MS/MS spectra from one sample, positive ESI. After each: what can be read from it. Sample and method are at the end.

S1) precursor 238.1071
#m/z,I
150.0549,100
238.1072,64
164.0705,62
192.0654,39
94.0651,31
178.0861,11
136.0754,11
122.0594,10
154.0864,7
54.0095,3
Composition C12H16NO4+; not identified further. Estimated probability 1.00. Observed at 3.9 min.
Assigned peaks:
  238.1072: C12H16NO4+ precursor
  192.0654: C10H10NO3+ (C2H6O lost)
  178.0861: C10H12NO2+ (C2H4O2 lost)
  164.0705: C9H10NO2+ (C3H6O2 lost)
  154.0864: C8H12NO2+ (C4H4O2 lost)
  150.0549: C8H8NO2+ (C4H8O2 lost)
  136.0754: C8H10NO+
  122.0594: C7H8NO+
  94.0651: C6H8N+

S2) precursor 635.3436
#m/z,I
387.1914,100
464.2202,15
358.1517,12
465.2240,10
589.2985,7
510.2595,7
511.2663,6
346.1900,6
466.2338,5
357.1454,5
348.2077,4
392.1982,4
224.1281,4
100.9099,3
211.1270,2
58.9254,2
Unassigned. Observed at 4.1 min.

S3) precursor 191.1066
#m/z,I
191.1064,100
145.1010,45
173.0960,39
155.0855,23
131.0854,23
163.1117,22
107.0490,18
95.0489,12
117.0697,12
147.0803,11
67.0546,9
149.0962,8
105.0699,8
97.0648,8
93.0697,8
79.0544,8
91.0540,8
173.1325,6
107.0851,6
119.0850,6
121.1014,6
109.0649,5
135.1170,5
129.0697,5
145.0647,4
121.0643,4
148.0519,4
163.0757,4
Composition C12H15O2+; not identified further. Estimated probability 1.00. Observed at 4.1 min.
Assigned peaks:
  191.1064: C12H15O2+ precursor
  173.0960: C12H13O+ (H2O lost)
  163.1117: C11H15O+ (CO lost)
  163.0757: C10H11O2+ (C2H4 lost)
  155.0855: C12H11+ (2 H2O lost)
  149.0962: C10H13O+ (C2H2O lost)
  147.0803: C10H11O+ (C2H4O lost)
  145.1010: C11H13+ (CH2O2 lost)
  145.0647: C10H9O+ (C2H6O lost)
  135.1170: C10H15+ (C2O2 lost)
  131.0854: C10H11+ (C2H4O2 lost)
  129.0697: C10H9+ (C2H6O2 lost)
  121.1014: C9H13+ (C3H2O2 lost)
  121.0643: C8H9O+ (C4H6O lost)
  119.0850: C9H11+ (C3H4O2 lost)
  117.0697: C9H9+ (C3H6O2 lost)
  109.0649: C7H9O+ (C5H6O lost)
  107.0851: C8H11+ (C4H4O2 lost)
  107.0490: C7H7O+ (C5H8O lost)
  105.0699: C8H9+ (C4H6O2 lost)
  97.0648: C6H9O+ (C6H6O lost)
  95.0489: C6H7O+ (C6H8O lost)
  93.0697: C7H9+ (C5H6O2 lost)
  91.0540: C7H7+
  79.0544: C6H7+
  67.0546: C5H7+

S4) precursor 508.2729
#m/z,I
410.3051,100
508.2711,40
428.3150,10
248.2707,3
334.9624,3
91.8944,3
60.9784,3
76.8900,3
Composition C27H42NO6S+; not identified further. Estimated probability 0.96. Observed at 4.1 min.
Assigned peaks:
  508.2711: C27H42NO6S+ precursor
  428.3150: C27H42NO3+ (SO3 lost)
  410.3051: C27H40NO2+ (H2O4S lost)

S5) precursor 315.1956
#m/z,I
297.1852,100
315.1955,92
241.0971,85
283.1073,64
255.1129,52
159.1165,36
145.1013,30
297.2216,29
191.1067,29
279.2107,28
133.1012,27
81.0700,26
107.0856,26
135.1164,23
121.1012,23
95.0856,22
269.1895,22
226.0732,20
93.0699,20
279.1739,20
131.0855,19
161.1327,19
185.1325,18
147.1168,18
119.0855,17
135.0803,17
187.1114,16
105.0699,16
Composition C20H27O3+; not identified further. Estimated probability 1.00. Observed at 4.1 min.
Assigned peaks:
  315.1955: C20H27O3+ precursor
  297.1852: C20H25O2+ (H2O lost)
  279.1739: C20H23O+ (2 H2O lost)
  269.1895: C19H25O+ (CH2O2 lost)
  191.1067: C12H15O2+
  187.1114: C13H15O+
  185.1325: C14H17+
  161.1327: C12H17+
  159.1165: C12H15+
  147.1168: C11H15+
  145.1013: C11H13+
  135.1164: C10H15+
  135.0803: C9H11O+
  133.1012: C10H13+
  131.0855: C10H11+
  121.1012: C9H13+
  119.0855: C9H11+
  107.0856: C8H11+
  105.0699: C8H9+
  95.0856: C7H11+
  93.0699: C7H9+
  81.0700: C6H9+

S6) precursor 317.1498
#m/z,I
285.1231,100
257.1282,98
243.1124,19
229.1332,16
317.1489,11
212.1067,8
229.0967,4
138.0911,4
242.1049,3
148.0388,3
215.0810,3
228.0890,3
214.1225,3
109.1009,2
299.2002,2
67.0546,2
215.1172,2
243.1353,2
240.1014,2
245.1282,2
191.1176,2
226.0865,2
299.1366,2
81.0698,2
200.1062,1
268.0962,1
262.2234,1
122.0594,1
C17H21N2O4+; most likely C17H20N2O4 as [M+H]+. No structure assigned. Estimated probability 0.83. Observed at 4.2 min.
Assigned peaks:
  317.1489: C17H21N2O4+ precursor
  285.1231: C16H17N2O3+ (CH4O lost)
  257.1282: C15H17N2O2+ (C2H4O2 lost)
  243.1124: C14H15N2O2+ (C3H6O2 lost)
  229.1332: C14H17N2O+ (C3H4O3 lost)
  229.0967: C13H13N2O2+ (C4H8O2 lost)
  212.1067: C14H14NO+

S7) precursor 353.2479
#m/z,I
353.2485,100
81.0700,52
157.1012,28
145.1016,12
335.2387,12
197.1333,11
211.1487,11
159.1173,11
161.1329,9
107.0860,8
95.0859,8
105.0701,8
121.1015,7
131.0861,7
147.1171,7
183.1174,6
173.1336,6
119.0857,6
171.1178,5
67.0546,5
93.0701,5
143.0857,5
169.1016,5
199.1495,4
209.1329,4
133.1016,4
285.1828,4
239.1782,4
Composition C24H33O2+; not identified further. Class: Steroids and steroid derivatives. Estimated probability 0.99. Observed at 4.2 min.
Assigned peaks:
  353.2485: C24H33O2+ precursor
  211.1487: C16H19+
  209.1329: C16H17+
  197.1333: C15H17+
  183.1174: C14H15+
  171.1178: C13H15+
  169.1016: C13H13+
  161.1329: C12H17+
  159.1173: C12H15+
  157.1012: C12H13+
  147.1171: C11H15+
  145.1016: C11H13+
  143.0857: C11H11+
  133.1016: C10H13+
  131.0861: C10H11+
  121.1015: C9H13+
  119.0857: C9H11+
  107.0860: C8H11+
  105.0701: C8H9+
  95.0859: C7H11+
  93.0701: C7H9+
  81.0700: C6H9+
  67.0546: C5H7+

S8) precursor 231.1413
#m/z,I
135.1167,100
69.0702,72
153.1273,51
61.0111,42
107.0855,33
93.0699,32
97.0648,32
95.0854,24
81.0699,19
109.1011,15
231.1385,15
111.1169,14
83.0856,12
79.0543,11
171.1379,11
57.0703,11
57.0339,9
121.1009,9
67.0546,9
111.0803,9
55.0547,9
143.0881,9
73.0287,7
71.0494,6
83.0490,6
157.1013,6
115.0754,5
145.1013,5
Composition C12H23O2S+; not identified further. Estimated probability 0.99. Observed at 4.2 min.
Assigned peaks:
  171.1379: C10H19O2+ (C2H4S lost)
  153.1273: C10H17O+ (C2H6OS lost)
  145.1013: C11H13+ (CH10O2S lost)
  143.0881: C8H15S+ (C4H8O2 lost)
  135.1167: C10H15+ (C2H8O2S lost)
  121.1009: C9H13+
  115.0754: C6H11O2+
  111.1169: C8H15+
  111.0803: C7H11O+
  109.1011: C8H13+
  107.0855: C8H11+
  97.0648: C6H9O+
  95.0854: C7H11+
  93.0699: C7H9+
  83.0856: C6H11+
  83.0490: C5H7O+
  81.0699: C6H9+
  79.0543: C6H7+
  73.0287: C3H5O2+
  71.0494: C4H7O+
  69.0702: C5H9+
  67.0546: C5H7+
  61.0111: C2H5S+
  57.0703: C4H9+
  57.0339: C3H5O+
  55.0547: C4H7+

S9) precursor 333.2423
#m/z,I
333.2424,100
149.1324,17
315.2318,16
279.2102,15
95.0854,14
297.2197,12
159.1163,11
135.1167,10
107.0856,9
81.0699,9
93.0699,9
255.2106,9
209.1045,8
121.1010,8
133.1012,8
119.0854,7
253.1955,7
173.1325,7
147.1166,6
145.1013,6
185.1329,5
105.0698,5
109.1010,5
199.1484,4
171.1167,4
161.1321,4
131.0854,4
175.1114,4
C21H33O3+; most likely C21H32O3 as [M+H]+. No structure assigned. Class: Steroids and steroid derivatives. Estimated probability 0.90. Observed at 4.2 min.
Candidates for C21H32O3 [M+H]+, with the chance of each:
  CC12CCC3C(CCC4CC(O)CCC43C)C1CC=C2C(=O)CO (in silico), p=10%
  Alfaxalone, CC(=O)C1CCC2C3CCC4CC(O)CCC4(C)C3C(=O)CC12C, p=7%
  CC(=O)C1=CC(O)C2C3CCC4CC(O)CCC4(C)C3CCC12C, p=6%
  CC(=O)C1CC2C3CCC4CC(O)CCC4(C)C3CCC2(C)C1=O, p=4%
  CC(=O)C12OC1CC1C3CCC4CC(O)CCC4(C)C3CCC12C, p=3%
  none of these, p=70%
Assigned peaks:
  333.2424: C21H33O3+ precursor
  315.2318: C21H31O2+ (H2O lost)
  279.2102: C21H27+ (3 H2O lost)
  255.2106: C19H27+ (C2H6O3 lost)
  253.1955: C19H25+ (C2H8O3 lost)
  199.1484: C15H19+
  185.1329: C14H17+
  175.1114: C12H15O+
  173.1325: C13H17+
  171.1167: C13H15+
  161.1321: C12H17+
  159.1163: C12H15+
  149.1324: C11H17+
  147.1166: C11H15+
  145.1013: C11H13+
  135.1167: C10H15+
  133.1012: C10H13+
  131.0854: C10H11+
  121.1010: C9H13+
  119.0854: C9H11+
  109.1010: C8H13+
  107.0856: C8H11+
  105.0698: C8H9+
  95.0854: C7H11+
  93.0699: C7H9+
  81.0699: C6H9+

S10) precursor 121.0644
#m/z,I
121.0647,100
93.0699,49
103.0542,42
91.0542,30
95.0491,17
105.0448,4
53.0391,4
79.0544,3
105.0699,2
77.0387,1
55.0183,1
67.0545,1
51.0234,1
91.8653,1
Composition C8H9O+; not identified further. Estimated probability 1.00. Observed at 4.2 min.
Assigned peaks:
  121.0647: C8H9O+ precursor
  103.0542: C8H7+ (H2O lost)
  95.0491: C6H7O+ (C2H2 lost)
  93.0699: C7H9+ (CO lost)
  91.0542: C7H7+ (CH2O lost)
  79.0544: C6H7+ (C2H2O lost)
  53.0391: C4H5+ (C4H4O lost)

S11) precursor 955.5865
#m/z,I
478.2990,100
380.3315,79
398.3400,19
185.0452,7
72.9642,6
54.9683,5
No annotation. Observed at 4.2 min.

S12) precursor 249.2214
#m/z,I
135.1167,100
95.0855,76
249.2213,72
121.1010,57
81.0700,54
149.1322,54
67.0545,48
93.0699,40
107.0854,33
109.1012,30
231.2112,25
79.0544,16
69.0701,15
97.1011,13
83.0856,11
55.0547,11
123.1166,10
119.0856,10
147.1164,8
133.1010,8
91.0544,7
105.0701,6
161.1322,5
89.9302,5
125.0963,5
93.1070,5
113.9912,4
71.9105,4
Composition C17H29O+; not identified further. Estimated probability 1.00. Observed at 4.3 min.
Assigned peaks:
  249.2213: C17H29O+ precursor
  231.2112: C17H27+ (H2O lost)
  161.1322: C12H17+ (C5H12O lost)
  149.1322: C11H17+
  147.1164: C11H15+
  135.1167: C10H15+
  133.1010: C10H13+
  125.0963: C8H13O+
  123.1166: C9H15+
  121.1010: C9H13+
  119.0856: C9H11+
  109.1012: C8H13+
  107.0854: C8H11+
  105.0701: C8H9+
  97.1011: C7H13+
  95.0855: C7H11+
  93.0699: C7H9+
  91.0544: C7H7+
  83.0856: C6H11+
  81.0700: C6H9+
  79.0544: C6H7+
  69.0701: C5H9+
  67.0545: C5H7+
  55.0547: C4H7+

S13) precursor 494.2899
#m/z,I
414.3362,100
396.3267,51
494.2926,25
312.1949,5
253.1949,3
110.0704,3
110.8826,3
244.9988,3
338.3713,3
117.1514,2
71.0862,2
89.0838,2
Unknown. Observed at 4.3 min.

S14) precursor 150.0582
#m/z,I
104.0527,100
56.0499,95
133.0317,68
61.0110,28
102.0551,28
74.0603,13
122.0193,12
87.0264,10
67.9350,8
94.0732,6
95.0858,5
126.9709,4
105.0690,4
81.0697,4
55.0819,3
[M+H]+ of Methionine (C5H11NO2S); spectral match. CSCCC(N)C(=O)O. Class: Organic acids and derivatives / Carboxylic acids and derivatives. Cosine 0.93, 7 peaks. Observed at 4.3 min.
Assigned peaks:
  133.0317: C5H9O2S+ (NH3 lost)
  104.0527: C4H10NS+ (CH2O2 lost)
  102.0551: C4H8NO2+ (CH4S lost)
  87.0264: C4H7S+ (CH5NO2 lost)
  74.0603: C3H8NO+ (C2H4OS lost)
  61.0110: C2H5S+ (C3H7NO2 lost)
  56.0499: C3H6N+ (C2H6O2S lost)

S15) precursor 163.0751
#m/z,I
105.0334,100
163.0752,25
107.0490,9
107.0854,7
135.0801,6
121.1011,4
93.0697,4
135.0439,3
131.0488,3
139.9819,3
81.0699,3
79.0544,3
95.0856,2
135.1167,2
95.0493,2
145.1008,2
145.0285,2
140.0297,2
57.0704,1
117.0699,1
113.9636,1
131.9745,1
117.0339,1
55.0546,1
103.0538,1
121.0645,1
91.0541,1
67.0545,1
Composition C10H11O2+; not identified further. Estimated probability 1.00. Observed at 4.4 min.
Candidates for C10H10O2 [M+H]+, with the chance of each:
  Allyl benzoate, C=CCOC(=O)c1ccccc1, p=38%
  Benzoylacetone, CC(=O)CC(=O)c1ccccc1, p=10%
  cyclopropyl benzoate, O=C(OC1CC1)c1ccccc1, p=6%
  none of these, p=46%
Assigned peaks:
  163.0752: C10H11O2+ precursor
  135.0801: C9H11O+ (CO lost)
  107.0854: C8H11+ (C2O2 lost)
  107.0490: C7H7O+ (C3H4O lost)
  105.0334: C7H5O+ (C3H6O lost)

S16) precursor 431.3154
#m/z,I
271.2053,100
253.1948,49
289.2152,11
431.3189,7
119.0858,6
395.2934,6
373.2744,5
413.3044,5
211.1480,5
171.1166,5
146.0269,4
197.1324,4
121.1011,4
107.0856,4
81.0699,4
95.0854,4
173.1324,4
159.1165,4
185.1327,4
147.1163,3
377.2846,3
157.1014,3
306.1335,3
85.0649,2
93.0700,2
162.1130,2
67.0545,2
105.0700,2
Composition C27H43O4+; not identified further. Class: Steroids and steroid derivatives. Estimated probability 1.00. Observed at 4.4 min.
Assigned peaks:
  431.3189: C27H43O4+ precursor
  413.3044: C27H41O3+ (H2O lost)
  395.2934: C27H39O2+ (2 H2O lost)
  373.2744: C24H37O3+ (C3H6O lost)
  289.2152: C19H29O2+
  271.2053: C19H27O+
  253.1948: C19H25+
  211.1480: C16H19+
  197.1324: C15H17+
  171.1166: C13H15+
  121.1011: C9H13+
  119.0858: C9H11+

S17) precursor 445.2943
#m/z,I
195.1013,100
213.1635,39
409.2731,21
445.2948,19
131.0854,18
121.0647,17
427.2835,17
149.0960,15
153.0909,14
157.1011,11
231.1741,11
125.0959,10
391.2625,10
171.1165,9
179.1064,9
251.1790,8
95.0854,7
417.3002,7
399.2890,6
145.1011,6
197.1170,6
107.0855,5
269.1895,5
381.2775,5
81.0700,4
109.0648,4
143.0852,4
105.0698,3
Composition C27H41O5+; not identified further. Estimated probability 0.99. Observed at 4.4 min.
Assigned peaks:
  445.2948: C27H41O5+ precursor
  427.2835: C27H39O4+ (H2O lost)
  417.3002: C26H41O4+ (CO lost)
  409.2731: C27H37O3+ (2 H2O lost)
  399.2890: C26H39O3+ (CH2O2 lost)
  391.2625: C27H35O2+ (3 H2O lost)
  381.2775: C26H37O2+ (CH2O2 + H2O lost)
  269.1895: C19H25O+
  251.1790: C19H23+
  231.1741: C16H23O+
  213.1635: C16H21+
  197.1170: C11H17O3+
  195.1013: C11H15O3+
  179.1064: C11H15O2+
  171.1165: C13H15+
  157.1011: C12H13+
  153.0909: C9H13O2+
  149.0960: C10H13O+
  145.1011: C11H13+
  131.0854: C10H11+
  125.0959: C8H13O+
  121.0647: C8H9O+
  107.0855: C8H11+
  95.0854: C7H11+
  81.0700: C6H9+

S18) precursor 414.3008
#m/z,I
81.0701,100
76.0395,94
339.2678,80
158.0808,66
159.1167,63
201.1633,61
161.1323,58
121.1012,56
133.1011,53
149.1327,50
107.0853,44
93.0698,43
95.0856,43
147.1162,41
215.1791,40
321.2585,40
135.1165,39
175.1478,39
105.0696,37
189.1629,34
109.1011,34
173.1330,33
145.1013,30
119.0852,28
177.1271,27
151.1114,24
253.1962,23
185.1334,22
Composition C26H40NO3+; not identified further. Class: Steroids and steroid derivatives. Estimated probability 1.00. Observed at 4.4 min.
Assigned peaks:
  339.2678: C24H35O+ (C2H5NO2 lost)
  321.2585: C24H33+ (C2H7NO3 lost)
  215.1791: C16H23+
  201.1633: C15H21+
  189.1629: C14H21+
  185.1334: C14H17+
  177.1271: C12H17O+
  175.1478: C13H19+
  173.1330: C13H17+
  161.1323: C12H17+
  159.1167: C12H15+
  158.0808: C7H12NO3+
  151.1114: C10H15O+
  149.1327: C11H17+
  147.1162: C11H15+
  145.1013: C11H13+
  135.1165: C10H15+
  133.1011: C10H13+
  121.1012: C9H13+
  119.0852: C9H11+
  109.1011: C8H13+
  107.0853: C8H11+
  105.0696: C8H9+
  95.0856: C7H11+
  93.0698: C7H9+
  81.0701: C6H9+
  76.0395: C2H6NO2+

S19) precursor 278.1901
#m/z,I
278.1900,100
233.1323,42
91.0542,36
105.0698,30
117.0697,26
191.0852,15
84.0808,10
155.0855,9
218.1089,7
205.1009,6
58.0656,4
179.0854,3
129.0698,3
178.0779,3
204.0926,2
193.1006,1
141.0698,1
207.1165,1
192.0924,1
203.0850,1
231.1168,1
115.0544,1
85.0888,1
Neutral formula C20H23N ([M+H]+); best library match Amitriptyline, SMILES CN(C)CCC=C1c2ccccc2CCc2ccccc21. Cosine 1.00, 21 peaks. Observed at 4.4 min.
Assigned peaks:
  278.1900: C20H24N+ precursor
  233.1323: C18H17+ (C2H7N lost)
  218.1089: C17H14+•
  207.1165: C16H15+ (*C=C1c2ccccc2CCc2ccccc21)
  205.1009: C16H13+ (*C=C1c2ccccc2CCc2ccccc21)
  193.1006: C15H13+ (C5H11N lost)
  191.0852: C15H11+ (C5H13N lost)
  179.0854: C14H11+ (C6H13N lost)
  155.0855: C12H11+
  141.0698: C11H9+
  129.0698: C10H9+
  117.0697: C9H9+
  115.0544: C9H7+
  105.0698: C8H9+
  91.0542: C7H7+ benzyl/tropylium
  84.0808: C5H10N+
  58.0656: C3H8N+ dimethyliminium

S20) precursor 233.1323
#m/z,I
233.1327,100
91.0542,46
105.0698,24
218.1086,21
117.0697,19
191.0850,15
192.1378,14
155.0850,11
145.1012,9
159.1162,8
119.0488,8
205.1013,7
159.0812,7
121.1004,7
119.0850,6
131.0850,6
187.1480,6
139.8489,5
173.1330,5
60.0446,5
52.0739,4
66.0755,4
Composition C18H17+; not identified further. Estimated probability 1.00. Observed at 4.5 min.
Assigned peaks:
  233.1327: C18H17+ precursor
  218.1086: C17H14+•
  205.1013: C16H13+ (C2H4 lost)
  191.0850: C15H11+ (C3H6 lost)
  155.0850: C12H11+ (C6H6 lost)
  145.1012: C11H13+ (C7H4 lost)
  131.0850: C10H11+
  119.0850: C9H11+
  117.0697: C9H9+
  105.0698: C8H9+
  91.0542: C7H7+

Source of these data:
Source given for the study: environmental samples
MS platform: Q Exactive
Study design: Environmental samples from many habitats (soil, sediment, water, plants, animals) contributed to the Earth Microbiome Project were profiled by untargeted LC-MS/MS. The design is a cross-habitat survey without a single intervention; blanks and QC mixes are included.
Sample: method: C18 reversed-phase, positive mode, Q Exactive DDA
Title: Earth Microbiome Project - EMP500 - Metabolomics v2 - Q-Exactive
